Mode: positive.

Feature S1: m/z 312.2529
**vs (over 50%)** 277.216 [C18H29O2+ (loss of H2O + NH3)]
**s (20 to 50%)** 95.050 [C6H7O+]; 210.120; 238.115; 294.242 [C18H32NO2+ (loss of H2O)]; 295.226 [C18H31O3+ (loss of NH3)]
**m (5 to 20%)** 81.070 [C6H9+]; 93.070 [C7H9+]; 95.086 [C7H11+]; 107.086 [C8H11+]; 121.101 [C9H13+]; 135.117 [C10H15+]; 149.023; 209.117; 235.205 [C16H27O+ (loss of C2H7NO2)]; 237.112; 256.126
**w (up to 5%)** 109.101 [C8H13+]; 133.101 [C10H13+]
Ion formula C18H34NO3+; adduct and structure open. RT 9.2 min.

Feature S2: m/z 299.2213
**vs (over 50%)** 95.086 [C7H11+]; 107.086 [C8H11+]; 109.101 [C8H13+]; 121.101 [C9H13+]; 123.117 [C9H15+]; 137.132 [C10H17+]; 217.195 [C16H25+ (loss of CH6O4)]
**s (20 to 50%)** 81.070 [C6H9+]; 83.086 [C6H11+]; 97.102 [C7H13+]; 133.101 [C10H13+]; 135.117 [C10H15+]; 177.164 [C13H21+]; 193.195 [C14H25+]; 235.205 [C16H27O+ (loss of CH2O2 + H2O)]; 253.216 [C16H29O2+ (loss of CH2O2)]; 263.201 [C17H27O2+ (loss of 2 H2O)]; 281.212 [C17H29O3+ (loss of H2O)]
**m (5 to 20%)** 85.065 [C5H9O+]; 125.096 [C8H13O+]; 147.117 [C11H15+]; 161.132 [C12H17+]
Ion formula C17H31O4+; adduct and structure open. RT 9.4 min.

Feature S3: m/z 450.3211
**vs (over 50%)** 414.300 [C26H40NO3+ (loss of 2 H2O)]
**s (20 to 50%)** 321.257 [C24H33+]; 339.268 [C24H35O+]
**m (5 to 20%)** 76.040 [C2H6NO2+]; 81.070 [C6H9+]; 95.086 [C7H11+]; 107.086 [C8H11+]; 109.101 [C8H13+]; 121.101 [C9H13+]; 133.101 [C10H13+]; 135.117 [C10H15+]; 147.117 [C11H15+]; 149.132 [C11H17+]; 158.081 [C7H12NO3+]; 159.117 [C12H15+]; 161.132 [C12H17+]; 175.148 [C13H19+]; 201.164 [C15H21+]; 211.148 [C16H19+]; 215.179 [C16H23+]; 225.164 [C17H21+]; 229.159 [C16H21O+]
[M+H]+ of C26H43NO5: Glycoursodeoxycholic acid, CC(CCC(=O)NCC(=O)O)C1CCC2C3C(O)CC4CC(O)CCC4(C)C3CCC12C, or an isomer much like it. Likely class: Steroids and steroid derivatives. RT 9.1 min.
Structure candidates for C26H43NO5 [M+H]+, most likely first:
- Glycoursodeoxycholic acid, CC(CCC(=O)NCC(=O)O)C1CCC2C3C(O)CC4CC(O)CCC4(C)C3CCC12C: 0.36
- glycodeoxycholic acid, CC(CCC(=O)NCC(=O)O)C1CCC2C3CCC4CC(O)CCC4(C)C3CC(O)C12C: 0.10
- Glycohyodeoxycholic acid, CC(CCC(=O)NCC(=O)O)C1CCC2C3CC(O)C4CC(O)CCC4(C)C3CCC12C: 0.05
- not listed: 0.49

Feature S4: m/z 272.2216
**vs (over 50%)** 237.185 [C15H25O2+ (loss of H2O + NH3)]
**s (20 to 50%)** 109.101 [C8H13+]; 191.179 [C14H23+ (loss of CH7NO3)]; 219.174 [C15H23O+ (loss of 2 H2O + NH3)]; 255.195
**m (5 to 20%)** 95.086 [C7H11+]; 107.086 [C8H11+]; 113.060 [C6H9O2+]; 121.101 [C9H13+]; 123.117 [C9H15+]; 135.117 [C10H15+]; 137.096 [C9H13O+]; 151.112; 161.132 [C12H17+]; 163.148 [C12H19+]; 175.148 [C13H19+ (loss of C2H11NO3)]; 177.128 [C12H17O+ (loss of C3H13NO2)]; 177.164 [C13H21+ (loss of C2H9NO3)]; 179.143; 201.164 [C15H21+ (loss of H9NO3)]; 226.947
**w (up to 5%)** 111.081 [C7H11O+]
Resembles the [M+NH4]+ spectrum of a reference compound (C=CC(C)(O)CCC=C(C)C1CC=C(C)C(=O)O1, m/z 268.1907); the precursor differs by +H4. Likely C15H26O3, observed as [M+NH4]+. The scaffold is a hypothesis. RT 9.2 min.

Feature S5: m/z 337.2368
**vs (over 50%)** 337.236 [C20H33O4+ precursor]
**s (20 to 50%)** 81.070 [C6H9+]; 85.065 [C5H9O+]; 93.070 [C7H9+]; 95.086 [C7H11+]; 105.070 [C8H9+]; 107.086 [C8H11+]; 109.065 [C7H9O+]; 109.102 [C8H13+]; 119.086 [C9H11+]; 121.102 [C9H13+]; 123.081 [C8H11O+]; 127.112 [C8H15O+]; 147.117 [C11H15+]; 171.117 [C13H15+]; 173.133 [C13H17+]; 215.143; 291.194; 319.190; 319.227 [C20H31O3+ (loss of H2O)]
**m (5 to 20%)** 137.096 [C9H13O+]; 301.217 [C20H29O2+ (loss of 2 H2O)]
Ion formula C20H33O4+; adduct and structure open. RT 9.2 min.

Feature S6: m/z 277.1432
**vs (over 50%)** 149.023 [C8H5O3+]
**s (20 to 50%)** 123.081 [C8H11O+]
**m (5 to 20%)** 107.086 [C8H11+]; 109.065 [C7H9O+]; 109.102 [C8H13+]; 121.101 [C9H13+]; 125.096 [C8H13O+]; 135.080 [C9H11O+]; 159.117 [C12H15+]; 175.075 [C11H11O2+]; 177.127 [C12H17O+]; 179.107 [C11H15O2+ (loss of C5H6O2)]; 203.070 [C12H11O3+ (loss of C4H10O)]; 219.138 [C14H19O2+ (loss of C2H2O2)]; 277.144 [C16H21O4+ precursor]
**w (up to 5%)** 119.086 [C9H11+]; 161.096 [C11H13O+]; 181.122 [C11H17O2+ (loss of C5H4O2)]; 259.169
Ion formula C16H21O4+; adduct and structure open. RT 9.3 min.

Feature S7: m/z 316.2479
**vs (over 50%)** 81.070 [C6H9+]; 83.086 [C6H11+]; 95.086 [C7H11+]; 107.086 [C8H11+]; 109.101 [C8H13+]; 123.117 [C9H15+]; 137.132 [C10H17+]; 217.195 [C16H25+ (loss of CH9NO4)]; 253.143; 253.216 [C16H29O2+ (loss of CH5NO2)]; 281.211 [C17H29O3+ (loss of H2O + NH3)]; 299.221 [C17H31O4+ (loss of NH3)]
**s (20 to 50%)** 97.102 [C7H13+]; 121.101 [C9H13+]; 123.044 [C7H7O2+]; 133.101 [C10H13+]; 135.117 [C10H15+]; 161.132 [C12H17+]; 177.164; 193.195 [C14H25+]; 235.205 [C16H27O+ (loss of CH7NO3)]; 263.201 [C17H27O2+ (loss of 2 H2O + NH3)]
Ion formula C17H34NO4+; adduct and structure open. RT 9.4 min.

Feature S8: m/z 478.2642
**vs (over 50%)** 115.076 [C6H11O2+]; 315.180 [C16H27O6+]
**s (20 to 50%)** 101.060 [C5H9O2+]; 111.044 [C6H7O2+]; 129.055 [C6H9O3+]; 201.112 [C10H17O4+]; 261.133 [C12H21O6+]
**m (5 to 20%)** 83.050 [C5H7O+]; 147.065 [C6H11O4+]; 183.102 [C10H15O3+]; 215.127 [C11H19O4+]; 415.232; 443.228 [C22H35O9+ (loss of H2O + NH3)]
**w (up to 5%)** 143.070 [C7H11O3+]
Ion C22H40NO10+, likely [M+NH4]+ of C22H36O10; structure open. Likely class: Carboxylic acids and derivatives. RT 9.4 min.

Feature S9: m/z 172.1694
**vs (over 50%)** 172.169 [C10H22NO+ precursor]
**s (20 to 50%)** 88.076 [C4H10NO+ (loss of C6H12)]
**m (5 to 20%)** 102.092 [C5H12NO+ (loss of C5H10)]
**w (up to 5%)** 81.070 [C6H9+ (loss of C4H13NO)]; 100.113 [C6H14N+ (loss of C4H8O)]; 101.116; 109.101 [C8H13+ (loss of C2H9NO)]; 116.107 [C6H14NO+ (loss of C4H8)]; 148.977; 154.086
Ion C10H22NO+, likely [M+H]+ of C10H21NO; structure open. RT 9.1 min.
Structure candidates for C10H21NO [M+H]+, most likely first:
- Decanamide, CCCCCCCCCC(N)=O: 0.12
- N,N-Dimethyloctanamide, CCCCCCCC(=O)N(C)C: 0.07
- not listed: 0.81

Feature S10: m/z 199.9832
**vs (over 50%)** 181.973 [C7H4NOS2+ (loss of H2O)]
**s (20 to 50%)** 199.983 [C7H6NO2S2+ precursor]
**m (5 to 20%)** 153.978 [C6H4NS2+ (loss of CH2O2)]; 167.974
**w (up to 5%)** 136.022 [C7H6NS+ (loss of O2S)]
Ion C7H6NO2S2+, likely [M+H]+ of C7H5NO2S2; structure open. RT 9.3 min.
Structure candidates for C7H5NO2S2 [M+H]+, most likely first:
- 2,6-Pyridinedicarbothioic acid, O=C(S)c1cccc(C(O)=S)n1: 0.28
- not listed: 0.72

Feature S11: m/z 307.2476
**vs (over 50%)** 115.112 [C7H15O+]; 117.091 [C6H13O2+]; 173.154 [C10H21O2+]; 289.180
**s (20 to 50%)** 81.070 [C6H9+]; 95.086 [C7H11+]; 109.065 [C7H9O+]; 109.102 [C8H13+]; 119.086 [C9H11+]; 121.065 [C8H9O+]; 121.101 [C9H13+]; 123.081 [C8H11O+]; 133.101 [C10H13+]; 135.080 [C9H11O+]; 145.101 [C11H13+]; 147.117 [C11H15+]; 159.117 [C12H15+]; 179.106; 243.175; 247.133; 261.185; 271.169
Ion C16H35O5+, likely [M+H]+ of C16H34O5; structure open. Likely class: Organooxygen compounds. RT 9.1 min.
Structure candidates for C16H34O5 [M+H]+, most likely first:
- CCCCOCC(C)OCC(C)OCC(C)OCC(C)O: 0.09
- 2-[2-[2-(2-butoxypropoxy)propoxy]propoxy]propan-1-ol, CCCCOC(C)COC(C)COC(C)COC(C)CO: 0.03
- not listed: 0.88

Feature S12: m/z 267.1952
**vs (over 50%)** 95.086 [C7H11+]; 109.101 [C8H13+]; 249.185 [C16H25O2+ (loss of H2O)]; 267.195 [C16H27O3+ precursor]
**s (20 to 50%)** 81.070 [C6H9+]; 93.070 [C7H9+]; 97.065 [C6H9O+]; 107.086 [C8H11+]; 109.065 [C7H9O+]; 119.086 [C9H11+]; 121.101 [C9H13+]; 123.081 [C8H11O+]; 123.117 [C9H15+]; 133.101 [C10H13+]; 135.117 [C10H15+]; 147.117 [C11H15+]; 203.180 [C15H23+ (loss of CH2O2 + H2O)]
**m (5 to 20%)** 83.086 [C6H11+]; 85.065 [C5H9O+]; 105.070 [C8H9+]; 111.081 [C7H11O+]; 137.096 [C9H13O+]
Ion formula C16H27O3+; adduct and structure open. RT 9.2 min.

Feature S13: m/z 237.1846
**vs (over 50%)** 137.096 [C9H13O+]; 219.174 [C15H23O+ (loss of H2O)]; 237.185 [C15H25O2+ precursor]
**s (20 to 50%)** 95.086 [C7H11+]; 107.086 [C8H11+]; 109.101 [C8H13+]; 111.081 [C7H11O+]; 121.101 [C9H13+]; 151.112 [C10H15O+ (loss of C5H10O)]; 161.132 [C12H17+ (loss of C3H8O2)]; 175.148 [C13H19+ (loss of C2H6O2)]; 177.127 [C12H17O+ (loss of C3H8O)]; 177.164 [C13H21+ (loss of C2H4O2)]; 179.143 [C12H19O+ (loss of C3H6O)]; 201.164 [C15H21+ (loss of 2 H2O)]
**m (5 to 20%)** 119.086 [C9H11+]; 123.081 [C8H11O+]; 125.096 [C8H13O+]; 133.101 [C10H13+]; 135.117 [C10H15+]; 159.117 [C12H15+ (loss of C3H10O2)]; 163.148 [C12H19+ (loss of C3H6O2)]
Ion formula C15H25O2+; adduct and structure open. Likely class: Prenol lipids. RT 9.3 min.

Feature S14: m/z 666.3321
**vs (over 50%)** 155.070 [C8H11O3+]; 649.305
**s (20 to 50%)** 173.081 [C8H13O4+]; 217.108 [C10H17O5+]
**m (5 to 20%)** 83.050 [C5H7O+]; 111.045 [C6H7O2+]; 129.055 [C6H9O3+]; 636.864
**w (up to 5%)** 115.898; 143.086 [C11H11+]; 192.130; 358.179 [C24H24NO2+]
Ion C30H52NO15+, likely [M+NH4]+ of C30H48O15; structure open. Likely class: Carboxylic acids and derivatives. RT 9.1 min.
Structure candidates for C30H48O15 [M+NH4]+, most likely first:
- O=C1CCCCC(=O)OCCOCCOC(=O)CCCCC(=O)OCCOCCOC(=O)CCCCC(=O)OCCOCCO1 (in silico): 0.21
- not listed: 0.79

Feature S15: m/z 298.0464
**vs (over 50%)** 298.046 [C15H12N3S2+ precursor]
**m (5 to 20%)** 132.068 [C8H8N2+•]; 163.032 [C8H7N2S+]
**w (up to 5%)** 95.086; 124.022 [C6H6NS+]; 131.060 [C8H7N2+]; 136.021 [C7H6NS+]; 164.040 [C8H8N2S+•]; 165.978 [C7H4NS2+]; 181.043; 239.063 [C14H11N2S+ (loss of CHNS)]; 240.072 [C14H12N2S+•]; 262.188; 265.067 [C15H11N3S+•]
Ion C15H12N3S2+, likely [M+H]+ of C15H11N3S2; structure open. RT 9.3 min.

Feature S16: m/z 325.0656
**vs (over 50%)** 325.066 [C16H18ClO3S+ precursor]
**s (20 to 50%)** 307.055 [C16H16ClO2S+ (loss of H2O)]
**m (5 to 20%)** 216.024 [C12H8O2S+•]; 250.993 [C12H8ClO2S+ (loss of C4H10O)]; 272.086 [C16H16O2S+•]
**w (up to 5%)** 95.086 [C7H11+]; 97.065 [C6H9O+]; 109.102 [C8H13+]; 123.081 [C8H11O+]; 125.006 [C6H5OS+]; 127.076 [C7H11O2+]; 141.001 [C6H5O2S+]; 155.026 [C8H8ClO+]; 182.049; 183.057 [C10H12ClO+]; 231.024 [C10H12ClO2S+ (loss of C6H6O)]; 257.063 [C15H13O2S+ (loss of CH5ClO)]; 269.003 [C12H10ClO3S+ (loss of C4H8)]; 293.040 [C15H14ClO2S+ (loss of CH4O)]; 308.063 [C16H17ClO2S+•]
Ion C16H18ClO3S+, likely [M+H]+ of C16H17ClO3S; structure open. RT 9.1 min.

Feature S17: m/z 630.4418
**vs (over 50%)** 131.070 [C6H11O3+]
**s (20 to 50%)** 117.091 [C6H13O2+]
**m (5 to 20%)** 103.076 [C5H11O2+]; 115.076 [C6H11O2+]; 175.133 [C9H19O3+]
Ion C30H64NO12+, likely [M+NH4]+ of C30H60O12; structure open. RT 9.1 min.
Structure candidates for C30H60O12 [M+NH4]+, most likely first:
- CC(O)COC(C)COC(C)COC(C)COC(C)COC(C)COC(C)COC(C)COC(C)COC(C)C(=O)O (in silico): 0.09
- CC(O)COC(C)COC(C)COC(C)COC(C)COC(C)COC(C)COC(C)COC(C)COCCC(=O)O: 0.06
- not listed: 0.85

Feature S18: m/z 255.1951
**vs (over 50%)** 109.101 [C8H13+]; 191.179 [C14H23+ (loss of CH2O2 + H2O)]; 237.185 [C15H25O2+ (loss of H2O)]
**s (20 to 50%)** 95.086 [C7H11+]; 107.086 [C8H11+]; 121.101 [C9H13+]; 135.117 [C10H15+]; 137.096 [C9H13O+]; 151.112 [C10H15O+]; 161.132 [C12H17+ (loss of C3H10O3)]; 177.164 [C13H21+ (loss of C2H6O3)]; 179.143 [C12H19O+ (loss of C3H8O2)]; 219.174 [C15H23O+ (loss of 2 H2O)]
**m (5 to 20%)** 83.086 [C6H11+]; 85.065 [C5H9O+]; 111.081 [C7H11O+]; 113.060 [C6H9O2+]; 123.117 [C9H15+]; 163.148 [C12H19+ (loss of C3H8O3)]; 175.148 [C13H19+ (loss of C2H8O3)]; 177.127 [C12H17O+ (loss of C3H10O2)]; 201.164 [C15H21+ (loss of 3 H2O)]
Ion formula C15H27O3+; adduct and structure open. RT 9.3 min.

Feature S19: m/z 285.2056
**vs (over 50%)** 249.185 [C16H25O2+ (loss of 2 H2O)]; 267.195 [C16H27O3+ (loss of H2O)]
**s (20 to 50%)** 95.086 [C7H11+]; 123.081 [C8H11O+]
**m (5 to 20%)** 81.070 [C6H9+]; 83.086 [C6H11+]; 93.070 [C7H9+]; 97.065 [C6H9O+]; 97.102 [C7H13+]; 107.086 [C8H11+]; 109.101 [C8H13+]; 119.085 [C9H11+]; 121.101 [C9H13+]; 133.101 [C10H13+]; 135.117 [C10H15+]; 137.096 [C9H13O+]; 151.112 [C10H15O+]; 203.179 [C15H23+ (loss of CH6O4)]; 213.163 [C16H21+ (loss of H8O4)]; 221.190 [C15H25O+ (loss of CH2O2 + H2O)]; 231.174 [C16H23O+ (loss of 3 H2O)]; 268.978
Ion formula C16H29O4+; adduct and structure open. RT 9.2 min.

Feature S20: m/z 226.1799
**vs (over 50%)** 180.175 [C12H22N+ (loss of CH2O2)]; 226.180 [C13H24NO2+ precursor]
**s (20 to 50%)** 81.070 [C6H9+]; 83.086 [C6H11+]; 95.086 [C7H11+]; 163.148 [C12H19+ (loss of CH5NO2)]
**m (5 to 20%)** 79.055 [C6H7+]; 91.055 [C7H7+]; 93.070 [C7H9+]; 97.065 [C6H9O+]; 97.102 [C7H13+]; 100.076 [C5H10NO+]; 107.086 [C8H11+]; 111.081 [C7H11O+]; 121.101 [C9H13+]; 124.112 [C8H14N+]; 135.117 [C10H15+ (loss of C3H9NO2)]; 153.010; 162.008; 181.159 [C12H21O+ (loss of CH3NO)]; 198.186 [C12H24NO+ (loss of CO)]; 208.169 [C13H22NO+ (loss of H2O)]
Ion formula C13H24NO2+; adduct and structure open. RT 9.1 min.
Structure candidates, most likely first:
- 13-amino-13-oxotridecanoic acid, NC(=O)CCCCCCCCCCCC(=O)O as [M+H-H2O]+ (in silico): 0.09
- azacyclotetradecane-2,14-dione, O=C1CCCCCCCCCCCC(=O)N1 as [M+H]+: 0.03
- 12-(methylamino)-12-oxododecanoic acid, CNC(=O)CCCCCCCCCCC(=O)O as [M+H-H2O]+: 0.03
- not listed: 0.85

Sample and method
Source given for the study: environmental samples
Mass spectrometer: Q Exactive
Study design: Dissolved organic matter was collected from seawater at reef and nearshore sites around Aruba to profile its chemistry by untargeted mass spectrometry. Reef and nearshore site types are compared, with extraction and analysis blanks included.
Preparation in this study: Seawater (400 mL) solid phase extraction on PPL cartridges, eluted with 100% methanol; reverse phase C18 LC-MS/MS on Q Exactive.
Sample: depth (m): 10; setting: reef; material: seawater dissolved organic matter; method: C18 reverse phase, Q Exactive; extract: solid phase extraction (PPL), methanol elution
Study: DOM samples from Aruba 2019
